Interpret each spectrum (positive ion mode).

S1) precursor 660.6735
117.091 | 49 (C6H13O2+)
196.122 | 82
264.268 | 159 (C18H34N+)
265.161 | 43
278.281 | 53
280.299 | 49 (C19H38N+)
282.284 | 68
642.657 | 139 (C44H84NO+ (H2O lost))
643.639 | 49 (C44H83O2+ (NH3 lost))
660.666 | 1000 (precursor)
Fragments are those of a ceramide. Mass fits Cer 18:1;O2/26:0, C44H87NO3, as [M+H-H2O]+. Retention 7.5 min.

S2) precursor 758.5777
60.064 | 116
90.090 | 124 (C4H12NO+)
147.080 | 166 (C10H11O+)
184.074 | 134
527.312 | 77
614.478 | 29 (C31H69NO8P+ (C11H12 lost))
758.567 | 1000 (precursor)
Level 3: PC 34:2 | C42H80NO8P | [M+H]+. Retention 8.6 min.

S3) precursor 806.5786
86.095 | 56
184.073 | 255 (C5H15NO4P+)
500.452 | 15
578.521 | 7
599.349 | 23
722.586 | 32 (C43H81NO5P+ (C3O3 lost))
774.610 | 45
806.569 | 1000 (precursor)
Level 3: PC 38:6 | C46H80NO8P | [M+H]+. Retention 7.4 min.

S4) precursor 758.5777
73.065 | 92 (C4H9O+)
83.086 | 150 (C6H11+)
184.074 | 1000 (C5H15NO4P+)
185.080 | 54 (C9H13O4+)
601.521 | 52 (C39H69O4+ (C3H12NO4P lost))
758.573 | 264 (precursor)
Fragments are those of a phosphatidylcholine. Mass fits PC 34:2, C42H80NO8P, as [M+H]+. Retention 13.5 min.

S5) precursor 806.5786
87.045 | 67 (C4H7O2+)
123.054 | 28
184.074 | 1000 (C5H15NO4P+)
425.345 | 23
444.873 | 55
496.349 | 46
509.453 | 30
562.374 | 98
665.542 | 31
788.551 | 16
Lipid: PC 38:6 (C46H80NO8P, [M+H]+). Retention 10.2 min.

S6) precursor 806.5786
184.072 | 334 (C9H12O4+•)
201.108 | 32
492.822 | 32
533.443 | 30
721.574 | 29
806.567 | 1000 (precursor)
Level 3: PC 38:6 | C46H80NO8P | [M+H]+. Retention 9.6 min.

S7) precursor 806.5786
71.073 | 79
81.071 | 65 (C6H9+)
124.997 | 105
133.086 | 84
184.072 | 1000 (C9H12O4+•)
185.075 | 66
623.118 | 65
PC 38:6, C46H80NO8P, [M+H]+; phosphatidylcholine by its class-specific fragments. Retention 9.1 min.

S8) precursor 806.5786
81.069 | 194 (C6H9+)
175.131 | 201
184.075 | 245 (C12H10NO+)
416.843 | 205
529.220 | 67
543.957 | 77
591.356 | 79
647.508 | 77
735.451 | 67
806.568 | 1000 (precursor)
Level 3: PC 38:6 | C46H80NO8P | [M+H]+. Only the total of carbons and double bonds is known. Retention 12.8 min.

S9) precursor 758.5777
81.034 | 91 (C5H5O+)
97.074 | 198
104.106 | 52 (C5H14NO+)
105.005 | 61
183.104 | 189 (C13H13N+•)
184.073 | 1000 (C5H15NO4P+)
250.985 | 150
298.340 | 82
341.014 | 77
758.568 | 369 (precursor)
PC 34:2, C42H80NO8P, [M+H]+; phosphatidylcholine by its class-specific fragments. Retention 9.7 min.

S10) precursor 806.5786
184.073 | 1000 (C5H15NO4P+)
185.075 | 90
186.078 | 105
186.098 | 49
417.837 | 59
493.810 | 54
533.445 | 118
phosphatidylcholine; PC 38:6; C46H80NO8P; [M+H]+. Retention 11.5 min.

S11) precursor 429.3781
83.085 | 181 (C6H11+)
89.059 | 215
149.096 | 105 (C10H13O+)
163.114 | 592
165.092 | 1000 (C10H13O2+)
177.090 | 88 (C11H13O2+)
179.180 | 117 (C13H23+)
191.111 | 200
205.123 | 143 (C13H17O2+)
342.016 | 112
Composition C29H49O2+; not identified further. Class: Prenol lipids. Retention 7.6 min.
Candidates for C29H48O2 [M+H]+, with the chance of each: Cc1c(C)c2c(c(C)c1O)CCC(C)(C=CCC(C)CCCC(C)CCCC(C)C)O2, p=26%; not listed, p=74%

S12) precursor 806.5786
117.088 | 162
184.073 | 497 (C5H15NO4P+)
186.077 | 35
505.367 | 27
738.874 | 94
806.570 | 1000 (precursor)
PC 38:6, C46H80NO8P, [M+H]+; phosphatidylcholine by its class-specific fragments. Retention 10.4 min.

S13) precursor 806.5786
73.063 | 77
87.041 | 81
100.114 | 143
184.073 | 1000 (C5H15NO4P+)
223.133 | 72 (C13H19O3+)
277.248 | 91
359.151 | 79
494.822 | 72
536.474 | 50
617.358 | 183
[M+H]+ of PC 38:6, C46H80NO8P (rule-based lipid annotation). Retention 13.4 min.

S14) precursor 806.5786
86.095 | 73
133.082 | 24
142.126 | 30
184.073 | 1000 (C5H15NO4P+)
536.478 | 25
665.549 | 16
746.476 | 23
806.570 | 446 (precursor)
[M+H]+ of PC 38:6, C46H80NO8P (rule-based lipid annotation). Retention 8.2 min.

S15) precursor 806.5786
86.096 | 129 (C5H12N+)
135.091 | 150
184.073 | 1000 (C5H15NO4P+)
185.073 | 34
286.306 | 37
416.829 | 47
533.451 | 38
550.320 | 38
789.207 | 31
806.567 | 451 (precursor)
Level 3: PC 38:6 | C46H80NO8P | [M+H]+. Retention 9.9 min.

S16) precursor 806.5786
184.073 | 1000 (C5H15NO4P+)
209.118 | 60 (C12H17O3+)
229.142 | 76 (C12H21O4+)
416.836 | 17
716.964 | 38
806.570 | 328 (precursor)
PC 38:6, C46H80NO8P, [M+H]+; phosphatidylcholine by its class-specific fragments. Retention 8.5 min.

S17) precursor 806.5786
86.098 | 82
144.081 | 84 (C10H10N+)
184.074 | 1000 (C5H15NO4P+)
185.071 | 108
458.879 | 35
493.443 | 26
537.279 | 43
Level 3: PC 38:6 | C46H80NO8P | [M+H]+. Retention 8.0 min.

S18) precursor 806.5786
69.044 | 271
184.073 | 1000 (C5H15NO4P+)
646.082 | 308
679.434 | 158 (C38H64O8P+ (C8H17N lost))
733.505 | 258 (C42H72NO7P+•)
735.394 | 288
PC 38:6, C46H80NO8P, [M+H]+; phosphatidylcholine by its class-specific fragments. Sum composition; the individual chains are not resolved. Retention 8.8 min.

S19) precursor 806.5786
121.064 | 145 (C8H9O+)
163.110 | 85
184.073 | 1000 (C5H15NO4P+)
355.076 | 92
413.210 | 42
562.721 | 21
642.616 | 33
806.571 | 400 (precursor)
phosphatidylcholine; PC 38:6; C46H80NO8P; [M+H]+. Retention 8.8 min.

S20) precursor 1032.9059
149.133 | 50 (C11H17+)
225.126 | 34 (C16H17O+)
363.309 | 46 (C20H43O5+)
647.492 | 43 (C42H65NO4+•)
677.553 | 39 (C45H73O4+)
687.627 | 365 (C45H83O4+)
689.095 | 49
705.586 | 74 (C47H77O4+)
825.709 | 53
1032.896 | 1000 (precursor)
Ion formula probably C67H118NO6+. Retention 8.1 min.

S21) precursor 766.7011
83.085 | 221 (C6H11+)
165.090 | 135 (C10H13O2+)
237.228 | 130
467.403 | 192
493.423 | 260 (C31H57O4+)
495.442 | 617 (C31H59O4+)
521.458 | 1000 (C33H61O4+)
523.469 | 284 (C33H63O4+)
549.490 | 143 (C35H65O4+)
625.521 | 238
Level 3: TG 44:1 | C47H88O6 | [M+NH4]+. Retention 7.7 min.

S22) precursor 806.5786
89.060 | 56
184.073 | 1000 (C5H15NO4P+)
185.075 | 214
201.109 | 67
281.175 | 48 (C16H25O4+)
361.154 | 148 (C20H26O4P+)
378.190 | 54
806.567 | 499 (precursor)
Lipid: PC 38:6 (C46H80NO8P, [M+H]+). Retention 11.8 min.

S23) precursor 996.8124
311.227 | 119
339.207 | 61
367.317 | 74
577.490 | 95
635.596 | 60 (C41H79O4+)
651.535 | 297 (C43H71O4+)
677.545 | 72 (C45H73O4+)
695.492 | 95 (C46H65NO4+•)
979.781 | 72
996.798 | 1000 (precursor)
Composition C65H106NO6+; not identified further. Class: Glycerolipids. Retention 7.8 min.

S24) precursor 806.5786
86.097 | 43 (C5H12N+)
173.156 | 63
184.072 | 1000 (C5H15NO4P+)
185.075 | 80
325.179 | 60
395.239 | 26
549.487 | 117 (C35H65O4+)
690.727 | 80
770.457 | 58
phosphatidylcholine; PC 38:6; C46H80NO8P; [M+H]+. Retention 12.8 min.

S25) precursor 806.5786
184.075 | 1000 (C12H10NO+)
507.441 | 187 (C32H59O4+)
509.457 | 419 (C32H61O4+)
533.458 | 142 (C34H61O4+)
535.477 | 172 (C37H61NO+•)
536.475 | 114
547.474 | 281 (C35H63O4+)
549.489 | 146 (C35H65O4+)
561.491 | 377 (C39H63NO+•)
806.570 | 559 (precursor)
Level 3: PC 38:6 | C46H80NO8P | [M+H]+. Sum composition; the individual chains are not resolved. Retention 7.7 min.

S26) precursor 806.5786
118.087 | 53
184.074 | 1000 (C5H15NO4P+)
210.122 | 64
395.254 | 29
434.236 | 37
501.234 | 119
512.249 | 69
550.327 | 57 (C30H49NO6P+)
659.638 | 33
806.568 | 116 (precursor)
Lipid: PC 38:6 (C46H80NO8P, [M+H]+). Retention 12.6 min.

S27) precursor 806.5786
86.093 | 118
184.074 | 1000 (C5H15NO4P+)
305.153 | 27
561.493 | 21
592.356 | 83
665.548 | 74
806.573 | 442 (precursor)
phosphatidylcholine; PC 38:6; C46H80NO8P; [M+H]+. Retention 12.3 min.

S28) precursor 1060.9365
90.091 | 77
121.048 | 126
121.099 | 59
181.099 | 112
293.226 | 118 (C22H29+)
311.232 | 47
597.487 | 44 (C39H65O4+)
715.656 | 245 (C47H87O4+)
716.664 | 80 (C47H88O4+•)
1060.927 | 1000 (precursor)
Composition C69H122NO6+; not identified further. Class: Glycerolipids. Retention 8.2 min.

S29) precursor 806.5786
124.998 | 123
184.071 | 478
251.105 | 29 (C10H20O5P+)
535.854 | 54
779.590 | 29
806.567 | 1000 (precursor)
[M+H]+ of PC 38:6, C46H80NO8P (rule-based lipid annotation). Retention 11.5 min.

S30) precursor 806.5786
86.097 | 108 (C5H12N+)
175.112 | 28
184.073 | 1000 (C5H15NO4P+)
185.074 | 64
299.190 | 63
308.365 | 56
641.401 | 27
806.572 | 401 (precursor)
Lipid: PC 38:6 (C46H80NO8P, [M+H]+). Retention 10.4 min.

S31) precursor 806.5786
184.074 | 285 (C12H10NO+)
327.194 | 116
434.817 | 62
533.452 | 136 (C34H61O4+)
686.438 | 31
806.569 | 1000 (precursor)
Fragments are those of a phosphatidylcholine. Mass fits PC 38:6, C46H80NO8P, as [M+H]+. Retention 9.4 min.

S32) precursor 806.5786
184.073 | 1000 (C5H15NO4P+)
191.102 | 898
549.278 | 293
589.308 | 253
788.283 | 213
Level 3: PC 38:6 | C46H80NO8P | [M+H]+. Retention 11.0 min.

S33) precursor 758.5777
184.074 | 1000 (C5H15NO4P+)
185.074 | 116
337.141 | 175
443.275 | 162 (C20H44O8P+)
543.300 | 54
586.427 | 43
758.575 | 189 (precursor)
[M+H]+ of PC 34:2, C42H80NO8P (rule-based lipid annotation). Retention 9.5 min.

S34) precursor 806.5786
86.096 | 121 (C5H12N+)
109.102 | 44 (C8H13+)
184.072 | 1000 (C5H15NO4P+)
185.075 | 41
415.836 | 107
475.205 | 104
665.509 | 35
757.389 | 87
PC 38:6, C46H80NO8P, [M+H]+; phosphatidylcholine by its class-specific fragments. Only the total of carbons and double bonds is known. Retention 11.2 min.

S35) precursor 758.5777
86.097 | 59 (C5H12N+)
140.153 | 107
184.073 | 1000 (C5H15NO4P+)
185.076 | 41
207.032 | 30
222.082 | 39
259.172 | 44
429.083 | 70
PC 34:2, C42H80NO8P, [M+H]+; phosphatidylcholine by its class-specific fragments. Only the total of carbons and double bonds is known. Retention 8.4 min.

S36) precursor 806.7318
184.074 | 600 (C9H12O4+•)
244.196 | 166
509.456 | 197 (C32H61O4+)
533.456 | 459 (C34H61O4+)
535.475 | 209 (C34H63O4+)
547.469 | 723 (C35H63O4+)
549.487 | 794 (C35H65O4+)
561.486 | 169 (C36H65O4+)
665.565 | 239
806.720 | 1000 (precursor)
The ion is best explained as C50H96NO6+. Retention 7.8 min.

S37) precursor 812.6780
95.085 | 312 (C7H11+)
107.084 | 155
135.117 | 210 (C10H15+)
149.133 | 208 (C11H17+)
177.166 | 117
184.074 | 251
197.081 | 1000 (C10H13O4+)
203.178 | 134 (C15H23+)
539.412 | 107 (C35H55O4+)
547.470 | 287 (C35H63O4+)
[M+NH4]+ of TG 48:6, C51H86O6 (rule-based lipid annotation). Retention 7.4 min.

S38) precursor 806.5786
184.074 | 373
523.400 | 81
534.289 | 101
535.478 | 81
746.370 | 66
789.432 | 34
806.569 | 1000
[M+H]+ of PC 38:6, C46H80NO8P (rule-based lipid annotation). Retention 10.7 min.

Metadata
MS platform: 6560 Q-TOF LC/MS
Study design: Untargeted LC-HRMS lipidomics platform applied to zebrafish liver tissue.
Sample: run type: pooled QC
Title: Lipidomics of zebrafish liver tissues
Tags: lipidomics
Accession: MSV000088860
